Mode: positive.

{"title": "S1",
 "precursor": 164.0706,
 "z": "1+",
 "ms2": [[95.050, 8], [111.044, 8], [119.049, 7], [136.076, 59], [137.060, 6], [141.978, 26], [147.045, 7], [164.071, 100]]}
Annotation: The ion is C9H10NO2+. Retention time: 73 s.
Peak formulas, by exact mass: 95.050: C6H7O+ (C3H3NO lost); 111.044: C6H7O2+ (C3H3N lost); 119.049: C8H7O+ (CH3NO lost); 136.076: C8H10NO+ (CO lost); 137.060: C8H9O2+ (HCN lost); 147.045: C9H7O2+ (NH3 lost); 164.071: C9H10NO2+ (precursor)
Structure candidates for C9H11NO3 [M+H-H2O]+, most likely first: 0.26 Tyrosine, NC(Cc1ccc(O)cc1)C(=O)O; 0.05 o-Tyrosine, NC(Cc1ccccc1O)C(=O)O; 0.69 other

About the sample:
Source: Rattus norvegicus
Mass spectrometer: Q Exactive
Sample metadata: time: time point 4; extract: methanol-water methanol-water (1:1); material: feces; method: C18 reverse phase, positive mode, Q Exactive; sleep: sleep deprivation; treatment: control diet; strain: Sprague Dawley; latitude and longitude as deposited: 42.06 N, 87.67 W
Dataset: ONR Primary - Stool and Plasma
Accession: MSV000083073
